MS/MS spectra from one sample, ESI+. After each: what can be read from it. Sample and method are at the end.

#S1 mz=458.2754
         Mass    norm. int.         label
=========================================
      86.0966           999     C5H12N+
     132.1021           934   C6H14NO2+
     308.2223           380 C18H30NO3+ loss of C5H10O5
     326.2329           292 C18H32NO4+ loss of C5H8O4
     177.1276           174    C12H17O+
     135.1170           170     C10H15+
     262.2168           168 C17H28NO+ loss of C6H12O7
     149.1327           154     C11H17+
     133.1012           111     C10H13+
      93.0700            99       C7H9+
     309.2257            78
     107.0856            76      C8H11+
     148.0606            69   C5H10NO4+
     280.2273            64 C17H30NO2+ loss of C6H10O6
     130.0501            63    C5H8NO3+
     128.1071            61    C7H14NO+
     327.2364            59
     159.1171            57     C12H15+
      81.0701            53       C6H9+
      87.1000            49
     133.1056            47
      95.0856            47      C7H11+
      79.0545            45       C6H7+
      83.0493            42      C5H7O+
      69.0702            36
     131.0857            32
      67.0546            32
     135.0806            31
Annotation: Composition C23H40NO8+; not identified further. Likely class: Carboxylic acids and derivatives. Estimated probability 0.98. Retention 211 s.

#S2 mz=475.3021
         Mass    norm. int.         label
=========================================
     132.1021           999   C6H14NO2+
      86.0966           885     C5H12N+
     326.2330           764 C18H32NO4+ loss of C5H11NO4
     308.2224           731 C18H30NO3+ loss of C5H13NO5
     262.2169           198   C17H28NO+
     135.1170           191     C10H15+
     177.1276           169    C12H17O+
     149.1327           158     C11H17+
     327.2365           138
     309.2258           129
     133.1013           104     C10H13+
     107.0857            83      C8H11+
      81.0701            79       C6H9+
      93.0700            75       C7H9+
     128.1072            73    C7H14NO+
      95.0856            65      C7H11+
     280.2273            61 C17H30NO2+ loss of C6H13NO6
     159.1171            60     C12H15+
     116.0708            54   C5H10NO2+
     121.1013            48
     133.1056            48
      69.0702            45       C5H9+
      87.1000            44
      79.0545            42       C6H7+
     263.2204            38
     135.0806            37
     119.0857            37
      83.0494            32
Annotation: Ion C23H43N2O8+, likely [M+NH4]+ of C23H39NO8; structure open. Likely class: Carboxylic acids and derivatives. Estimated probability 0.92. Retention 213 s.
Ranked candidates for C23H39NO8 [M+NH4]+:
- CCC=CCC1C(CC(=O)NC(C(=O)O)C(C)CC)CCC1OC1OCC(O)C(O)C1O (in silico) (10%)
- none of these (90%)

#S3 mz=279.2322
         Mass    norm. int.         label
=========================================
      81.0701           999 C6H9+ loss of C12H22O2
      95.0857           959 C7H11+ loss of C11H20O2
     279.2322           898 C18H31O2+ precursor
      67.0546           617       C5H7+
     109.1014           539 C8H13+ loss of C10H18O2
     261.2216           300 C18H29O+ loss of H2O
     121.1013           274
     123.1170           269 C9H15+ loss of C9H16O2
     107.0857           239 C8H11+ loss of C10H20O2
     135.1170           235 C10H15+ loss of C8H16O2
      93.0700           234 C7H9+ loss of C11H22O2
      69.0703           225       C5H9+
     147.1170           170 C11H15+ loss of C7H16O2
      79.0545           165       C6H7+
     243.2111           146 C18H27+ loss of 2 H2O
     161.1327           136 C12H17+ loss of C6H14O2
     137.1327           125 C10H17+ loss of C8H14O2
      83.0857           123 C6H11+ loss of C12H20O2
     133.1014           122 C10H13+ loss of C8H18O2
     105.0701           114 C8H9+ loss of C10H22O2
     149.1328           105 C11H17+ loss of C7H14O2
      97.1013            98 C7H13+ loss of C11H18O2
     119.0858            96 C9H11+ loss of C9H20O2
     131.0858            93 C10H11+ loss of C8H20O2
      55.0548            93       C4H7+
     145.1014            89 C11H13+ loss of C7H18O2
     159.1171            76
      71.0495            73      C4H7O+
Annotation: Composition C18H31O2+; not identified further. Likely class: Fatty Acyls. Estimated probability 1.00. Retention 220 s.

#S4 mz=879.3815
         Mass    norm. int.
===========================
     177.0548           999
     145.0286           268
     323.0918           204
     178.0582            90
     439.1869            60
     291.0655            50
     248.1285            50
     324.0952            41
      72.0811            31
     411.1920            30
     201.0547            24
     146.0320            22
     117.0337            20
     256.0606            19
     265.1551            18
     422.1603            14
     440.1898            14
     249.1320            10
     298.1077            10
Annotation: No confident match or formula. Retention 208 s.

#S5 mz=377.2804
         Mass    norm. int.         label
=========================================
     359.2697           999 C22H35N2O2+ loss of H2O
      72.0811           817     C4H10N+
     342.2432           416 C22H32NO2+ loss of H2O + NH3
     377.2802           329 C22H37N2O3+ precursor
     121.1013           258
     360.2732           241
     243.1746           197 C17H23O+ loss of C5H14N2O2
     107.0857           188      C8H11+
      93.0700           175       C7H9+
     271.1696           172
      79.0545           170       C6H7+
      67.0546           159       C5H7+
      81.0701           154       C6H9+
     147.0806           153    C10H11O+
     109.1014           152      C8H13+
     253.1590           147
     225.1641           136
      95.0857           134      C7H11+
     201.0912           129 C13H13O2+ loss of C9H24N2O
     151.0755           120    C9H11O2+
     109.0650           107      C7H9O+
     343.2464           107
      70.0655           100      C4H8N+
     215.1070            88
     288.1959            88 C18H26NO2+ loss of C4H11NO
     163.0755            84   C10H11O2+
     169.1013            79     C13H13+
     119.0857            76      C9H11+
Annotation: Ion C22H37N2O3+, likely [M+H]+ of C22H36N2O3; structure open. Estimated probability 0.95. Retention 216 s.

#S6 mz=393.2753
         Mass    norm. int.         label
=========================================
      70.0655           999      C4H8N+
      87.0919           435    C4H11N2+
     375.2647           288 C22H35N2O3+ loss of H2O
     357.2542           231 C22H33N2O2+ loss of 2 H2O
     125.0963           180     C8H13O+
     189.1124           167    C9H17O4+
      88.0759           146    C4H10NO+
     277.2167           140 C18H29O2+ loss of C4H8N2O2
     107.0857           137      C8H11+
     121.1013           135
     393.2754           125 C22H37N2O4+ precursor
      93.0700           122       C7H9+
      97.1013           122      C7H13+
     171.1018           111    C9H15O3+
     328.2276           110 C21H30NO2+ loss of CH7NO2
      79.0545           103       C6H7+
      81.0702           101       C6H9+
      67.0546           100       C5H7+
     243.1747            98 C17H23O+ loss of C5H14N2O3
     109.1014            94      C8H13+
      95.0857            87      C7H11+
     376.2682            68
     271.1696            68
     225.1642            62
     147.0806            61    C10H11O+
     151.0756            58    C9H11O2+
      69.0703            55       C5H9+
     358.2576            55
Annotation: Ion C22H37N2O4+, likely [M+H]+ of C22H36N2O4; structure open. Estimated probability 0.82. Retention 212 s.

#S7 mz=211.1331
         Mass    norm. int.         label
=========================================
     147.1170           999 C11H15+ loss of CH2O2 + H2O
      81.0701           551 C6H9+ loss of C6H10O3
     119.0857           389 C9H11+ loss of C3H8O3
     105.0701           335 C8H9+ loss of C4H10O3
     123.1170           262 C9H15+ loss of C3H4O3
     157.1014           262 C12H13+ loss of 3 H2O
     121.1013           231
      91.0544           231 C7H7+ loss of C5H12O3
     175.1120           199 C12H15O+ loss of 2 H2O
     165.1276           183 C11H17O+ loss of CH2O2
      67.0546           156 C5H7+ loss of C7H12O3
     149.0599           154 C9H9O2+ loss of C3H10O
      97.0649           134 C6H9O+ loss of C6H10O2
     133.1013           122 C10H13+ loss of C2H6O3
     107.0857           121 C8H11+ loss of C4H8O3
      69.0703           112 C5H9+ loss of C7H10O3
     148.1204           108
      79.0545           102 C6H7+ loss of C6H12O3
      93.0701            91 C7H9+ loss of C5H10O3
     105.0337            90 C7H5O+ loss of C5H14O2
      95.0857            89 C7H11+ loss of C5H8O3
     109.0650            88 C7H9O+ loss of C5H10O2
     129.0701            78 C10H9+ loss of C2H10O3
      83.0857            72 C6H11+ loss of C6H8O3
     151.1120            66 C10H15O+ loss of C2H4O2
      55.0184            58 C3H3O+ loss of C9H16O2
     123.0806            57 C8H11O+ loss of C4H8O2
     211.1329            52 C12H19O3+ precursor
Annotation: Composition C12H19O3+; not identified further. Estimated probability 1.00. Retention 210 s.

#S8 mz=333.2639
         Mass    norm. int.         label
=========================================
     279.2322           999 C18H31O2+ loss of 3 H2O
      95.0856           874      C7H11+
      81.0701           854       C6H9+
     109.1013           579      C8H13+
      67.0547           473       C5H7+
     261.2216           360 C18H29O+ loss of H8O4
     149.0600           338
     123.1169           294      C9H15+
     135.1170           256 C10H15+ loss of C8H22O5
     121.1013           245
      69.0703           238       C5H9+
     280.2356           207
     107.0856           186      C8H11+
      93.0700           175       C7H9+
     147.1170           169 C11H15+ loss of C7H22O5
      83.0858           152      C6H11+
     137.1327           149 C10H17+ loss of C8H20O5
     133.1014           140     C10H13+
     161.1326           135 C12H17+ loss of C6H20O5
     243.2110           135 C18H27+ loss of H10O5
     150.0632           135
      97.1013           119      C7H13+
     297.2429           111 C18H33O3+ loss of 2 H2O
     145.1015           101 C11H13+ loss of C7H24O5
     119.0857           101      C9H11+
      79.0545            97       C6H7+
     149.1327            95 C11H17+ loss of C7H20O5
     173.1327            95 C13H17+ loss of C5H20O5
Annotation: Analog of 13,14-dihydro Prostaglandin F1-alpha (CCCCCC(O)CCC1C(O)CC(O)C1CCCCCCC(=O)O); mass difference -26.0157, -C2H2. Ion C18H37O5+, neutral C18H36O5. Most simply C2H2 fewer, position undetermined. The formula is firmer than the structure. Retention 221 s.

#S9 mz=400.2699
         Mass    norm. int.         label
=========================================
      85.0286           999     C4H5O2+
     400.2700           771 C21H38NO6+ precursor
     221.1540           337 C14H21O2+ loss of C7H17NO4
      60.0813           308     C3H10N+
      72.0811           259     C4H10N+
     175.1484           187     C13H19+
     203.1433           166 C14H19O+ loss of C7H19NO5
     119.0857           158      C9H11+
     185.1327           155     C14H17+
      95.0857           109      C7H11+
     137.0963           108     C9H13O+
      93.0701           105       C7H9+
      81.0701            85       C6H9+
     144.1022            80   C7H14NO2+
     123.0806            76     C8H11O+
     109.1014            70      C8H13+
      67.0546            65       C5H7+
     323.1857            65 C18H27O5+ loss of C3H11NO
     161.1327            64     C12H17+
     121.1014            61
     383.3276            60
     366.3009            57
     107.0857            56      C8H11+
     222.1574            51
      69.0703            41       C5H9+
      83.0858            40
      79.0545            40
     133.1014            40
Annotation: acylcarnitine; CAR 14:2;O2; C21H37NO6; [M+H]+. Retention 212 s.

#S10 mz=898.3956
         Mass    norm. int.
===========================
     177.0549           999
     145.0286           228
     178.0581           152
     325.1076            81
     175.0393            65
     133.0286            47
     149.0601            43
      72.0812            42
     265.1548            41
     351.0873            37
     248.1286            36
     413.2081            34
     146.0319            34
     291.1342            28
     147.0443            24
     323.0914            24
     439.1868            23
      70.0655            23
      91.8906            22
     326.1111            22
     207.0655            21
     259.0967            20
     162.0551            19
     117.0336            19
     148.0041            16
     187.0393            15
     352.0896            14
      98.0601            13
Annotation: No confident match or formula. Retention 208 s.

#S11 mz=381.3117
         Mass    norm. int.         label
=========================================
      93.0700           999       C7H9+
     109.1014           905      C8H13+
     135.1170           796     C10H15+
      72.0811           728     C4H10N+
     147.1170           570     C11H15+
      95.0857           531      C7H11+
     177.0548           515    C10H9O3+
     107.0857           509      C8H11+
     119.0857           438      C9H11+
     105.0701           413       C8H9+
      89.1075           381    C4H13N2+
     162.0222           337
     121.1014           319
      81.0701           311       C6H9+
     203.1797           279 C15H23+ loss of C7H18N2O3
     133.1014           241     C10H13+
     363.3009           219 C22H39N2O2+ loss of H2O
     161.1327           215     C12H17+
     130.0501           210    C5H8NO3+
      85.0286           194     C4H5O2+
      67.0547           186       C5H7+
      69.0703           155       C5H9+
      91.0543           135       C7H7+
     145.0287           135     C9H5O2+
      70.0655           133      C4H8N+
     381.3114            93 C22H41N2O3+ precursor
      79.0545            93       C6H7+
     123.1170            92      C9H15+
Annotation: Ion formula probably C22H41N2O3+. Estimated probability 0.69. Retention 210 s.

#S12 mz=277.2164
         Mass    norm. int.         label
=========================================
      81.0701           999 C6H9+ loss of C12H20O2
      95.0856           912 C7H11+ loss of C11H18O2
      67.0546           635       C5H7+
     109.1013           387 C8H13+ loss of C10H16O2
     227.1280           357
     277.2165           354 C18H29O2+ precursor
      93.0700           296 C7H9+ loss of C11H20O2
     107.0856           237 C8H11+ loss of C10H18O2
     163.1119           222 C11H15O+ loss of C7H14O
     181.1224           217 C11H17O2+ loss of C7H12
     135.1169           213 C10H15+ loss of C8H14O2
     228.1313           208
     121.1013           206
     123.1170           190 C9H15+ loss of C9H14O2
     191.1066           169 C12H15O2+ loss of C6H14
      69.0702           165       C5H9+
     137.1326           146 C10H17+ loss of C8H12O2
      79.0545           144 C6H7+ loss of C12H22O2
     149.1326           142 C11H17+ loss of C7H12O2
     241.1439           135
     147.1171           124 C11H15+ loss of C7H14O2
     209.1175           122
     119.0858           120 C9H11+ loss of C9H18O2
     133.1014           115 C10H13+ loss of C8H16O2
     192.1098           105
     111.0442           104 C6H7O2+ loss of C12H22
     105.0700            98 C8H9+ loss of C10H20O2
     173.1326            96 C13H17+ loss of C5H12O2
Annotation: Composition C18H29O2+; not identified further. Likely class: Fatty Acyls. Estimated probability 1.00. Retention 224 s.

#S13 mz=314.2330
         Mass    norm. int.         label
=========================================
      85.0286           999     C4H5O2+
     314.2329           408 C17H32NO4+ precursor
     255.1593           190 C14H23O4+ loss of C3H9N
     149.0599           108 C9H9O2+ loss of C8H23NO2
     153.1276            77 C10H17O+ loss of C7H15NO3
      60.0813            66     C3H10N+
     157.0497            53 C7H9O4+ loss of C10H23N
      69.0703            43       C5H9+
      86.0319            41
     256.1628            32
      73.0287            31
     144.1021            27
     171.1381            26
     135.1170            23
      83.0858            17
     107.0857            13
     105.0337            13
      93.0700            11
      97.0650            11
      81.0701            11
      95.0856            10
Annotation: Lipid: CAR 10:1 (C17H31NO4, [M+H]+). The chain is known only by its carbons and double bonds. Retention 216 s.

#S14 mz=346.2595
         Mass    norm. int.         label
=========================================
     275.2009           999 C18H27O2+ loss of H9NO3
     195.1381           709
      81.0701           589       C6H9+
     173.1174           496 C9H17O3+ loss of C9H19NO2
      93.0700           453       C7H9+
     107.0857           441      C8H11+
     121.1013           417
      95.0856           417      C7H11+
     155.1069           407 C9H15O2+ loss of C9H21NO3
     133.1014           398     C10H13+
     119.0857           352      C9H11+
     109.1014           347      C8H13+
      67.0546           337       C5H7+
     293.2114           308 C18H29O3+ loss of 2 H2O + NH3
     147.1170           299 C11H15+ loss of C7H21NO5
     235.1695           281 C15H23O2+ loss of C3H13NO3
     135.1170           277     C10H15+
      79.0545           258       C6H7+
     159.1170           249 C12H15+ loss of C6H21NO5
     149.1326           234 C11H17+ loss of C7H19NO5
     105.0701           224       C8H9+
      83.0857           211      C6H11+
     213.1487           206 C12H21O3+ loss of C6H15NO2
     131.0857           202     C10H11+
      91.0544           189       C7H7+
     276.2043           183
      69.0703           174       C5H9+
     145.1014           171     C11H13+
Annotation: Ion C18H36NO5+, likely [M+NH4]+ of C18H32O5; structure open. Likely class: Fatty Acyls. Estimated probability 0.98. Retention 214 s.

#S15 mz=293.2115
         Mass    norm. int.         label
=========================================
     293.2114           999 C18H29O3+ precursor
      81.0701           906       C6H9+
      95.0856           684 C7H11+ loss of C11H18O3
     275.2009           652 C18H27O2+ loss of H2O
      67.0546           618       C5H7+
      93.0700           562       C7H9+
     151.1120           552 C10H15O+ loss of C8H14O2
     109.1014           501 C8H13+ loss of C10H16O3
     107.0857           455 C8H11+ loss of C10H18O3
      95.0493           422 C6H7O+ loss of C12H22O2
     121.1013           415
     133.1013           408 C10H13+ loss of C8H16O3
      79.0545           371       C6H7+
     119.0857           359 C9H11+ loss of C9H18O3
     147.1170           318 C11H15+ loss of C7H14O3
      69.0703           307       C5H9+
     145.1013           300 C11H13+ loss of C7H16O3
     149.0963           295 C10H13O+ loss of C8H16O2
     163.1119           288 C11H15O+ loss of C7H14O2
      91.0544           280       C7H7+
     105.0701           278 C8H9+ loss of C10H20O3
     277.2166           275
      97.1014           263 C7H13+ loss of C11H16O3
     131.0857           262 C10H11+ loss of C8H18O3
     135.1170           259 C10H15+ loss of C8H14O3
      83.0857           255      C6H11+
      71.0859           249      C5H11+
      55.0548           249       C4H7+
Annotation: Composition C18H29O3+; not identified further. Likely class: Fatty Acyls. Estimated probability 1.00. Retention 216 s.

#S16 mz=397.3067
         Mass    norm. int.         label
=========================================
      70.0655           999      C4H8N+
      95.0856           685      C7H11+
      81.0701           645       C6H9+
     161.1326           519     C12H17+
     361.2853           493 C22H37N2O2+ loss of 2 H2O
     279.2322           453 C18H31O2+ loss of C4H10N2O2
      72.0811           451     C4H10N+
     179.1432           449    C12H19O+
     109.1013           378      C8H13+
      67.0546           343       C5H7+
     379.2959           300 C22H39N2O3+ loss of H2O
     280.2356           286
     173.1174           264    C9H17O3+
     121.1013           260
     155.1068           259    C9H15O2+
      58.0656           237      C3H8N+
      93.0700           232       C7H9+
     135.1170           220     C10H15+
     137.1327           213     C10H17+
     133.1013           213     C10H13+
     119.0858           206      C9H11+
     107.0856           188      C8H11+
      69.0703           183       C5H9+
     180.1465           174
     105.0700           162       C8H9+
     123.1170           158      C9H15+
     149.1326           154     C11H17+
     162.1360           154
Annotation: Ion C22H41N2O4+, likely [M+H]+ of C22H40N2O4; structure open. Estimated probability 0.72. Retention 214 s.

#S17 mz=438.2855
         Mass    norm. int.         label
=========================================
      85.0286           999     C4H5O2+
     123.0441           484     C7H7O2+
     438.2853           288 C24H40NO6+ precursor
     277.1801           260 C17H25O3+ loss of C7H15NO3
      60.0813           198     C3H10N+
     163.0754            73   C10H11O2+
     144.1020            53   C7H14NO2+
     278.1834            46
     379.2118            41 C21H31O6+ loss of C3H9N
      86.0319            35
     124.0475            35
     249.1851            30
     149.0599            26
     177.0547            26
     177.0911            16
      57.0340            15
     295.1905            15
     111.0441            11
     137.0598            11
      81.0701            10
Annotation: CAR 17:4;O2, C24H39NO6, [M+H]+; acylcarnitine by its class-specific fragments. Retention 216 s.

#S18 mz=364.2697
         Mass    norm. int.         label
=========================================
     147.0443           999     C9H7O2+
     219.1495           633
     293.2114           556 C18H29O3+ loss of H9NO3
     275.2010           346 C18H27O2+ loss of H11NO4
     131.0493           254      C9H7O+
     202.1228           233
     311.2221           164 C18H31O4+ loss of 2 H2O + NH3
      81.0701           160       C6H9+
      95.0856           136      C7H11+
      72.0812           115
     294.2150           111
      67.0547            92       C5H7+
     109.1013            89      C8H13+
     121.1014            79
     276.2045            74
     133.1014            73     C10H13+
     119.0857            71      C9H11+
      93.0700            71       C7H9+
     107.0857            64      C8H11+
     257.1902            62
      69.0703            61       C5H9+
     148.0476            60
     265.2162            59 C17H29O2+ loss of CH9NO4
     123.1169            57      C9H15+
     147.1169            55     C11H15+
     167.1069            51 C10H15O2+ loss of C8H23NO4
     220.1532            51
     119.0493            47      C8H7O+
Annotation: Ion C18H38NO6+, likely [M+NH4]+ of C18H34O6; structure open. Estimated probability 1.00. Retention 219 s.

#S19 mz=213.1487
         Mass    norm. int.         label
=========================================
      81.0701           999 C6H9+ loss of C6H12O3
      93.0700           599 C7H9+ loss of C5H12O3
      67.0546           569 C5H7+ loss of C7H14O3
     149.1327           463 C11H17+ loss of CH2O2 + H2O
      95.0856           409 C7H11+ loss of C5H10O3
     107.0857           338 C8H11+ loss of C4H10O3
     133.1014           301 C10H13+ loss of C2H8O3
      83.0857           281 C6H11+ loss of C6H10O3
      73.0400           270
     135.1171           263 C10H15+ loss of C2H6O3
     159.1171           250 C12H15+ loss of 3 H2O
      79.0545           235 C6H7+ loss of C6H14O3
      69.0703           231 C5H9+ loss of C7H12O3
      91.0544           214 C7H7+ loss of C5H14O3
     121.1014           190
      97.0649           160 C6H9O+ loss of C6H12O2
     195.1380           142 C12H19O2+ loss of H2O
     109.1013           135 C8H13+ loss of C4H8O3
     131.0858           132 C10H11+ loss of C2H10O3
     111.0807           120 C7H11O+ loss of C5H10O2
     170.1905           119
     117.0700           117 C9H9+ loss of C3H12O3
      55.0548            98 C4H7+ loss of C8H14O3
     177.1275            93 C12H17O+ loss of 2 H2O
      97.1014            86 C7H13+ loss of C5H8O3
     105.0700            84 C8H9+ loss of C4H12O3
     161.1327            73
      85.0649            70 C5H9O+ loss of C7H12O2
Annotation: Composition C12H21O3+; not identified further. Estimated probability 1.00. Retention 224 s.

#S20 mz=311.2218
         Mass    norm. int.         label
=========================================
      85.0286           999     C4H5O2+
     293.2115           639 C18H29O3+ loss of H2O
     275.2010           450 C18H27O2+ loss of 2 H2O
      81.0701           392       C6H9+
     253.1438           323 C14H21O4+ loss of C4H10
      95.0857           249      C7H11+
     151.1120           248 C10H15O+ loss of C8H16O3
     121.1013           217
      67.0546           202       C5H7+
     133.1014           200 C10H13+ loss of C8H18O4
      93.0700           199       C7H9+
     109.1014           188      C8H13+
     169.1225           165 C10H17O2+ loss of C8H14O2
     107.0857           162      C8H11+
     135.1171           140 C10H15+ loss of C8H16O4
     294.2149           135
     119.0857           133 C9H11+ loss of C9H20O4
     123.1170           132 C9H15+ loss of C9H16O4
     147.1170           127 C11H15+ loss of C7H16O4
     167.1069           123 C10H15O2+ loss of C8H16O2
      79.0545           115       C6H7+
     153.0912           112 C9H13O2+ loss of C9H18O2
      69.0702           110       C5H9+
     105.0701            93       C8H9+
     139.1119            93 C9H15O+ loss of C9H16O3
      83.0857            93      C6H11+
     131.0857            88 C10H11+ loss of C8H20O4
     276.2042            88
Annotation: Composition C18H31O4+; not identified further. Estimated probability 0.99. Retention 217 s.

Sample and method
Sample origin: Mus musculus
Mass spectrometer: Q Exactive
Study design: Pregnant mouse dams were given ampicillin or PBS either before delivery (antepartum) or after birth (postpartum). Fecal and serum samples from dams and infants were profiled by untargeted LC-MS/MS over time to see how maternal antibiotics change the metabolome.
Method: C18 positive mode DDA Q Exactive
Material: feces
Project: Maternal Infant Mouse Antibiotics
MassIVE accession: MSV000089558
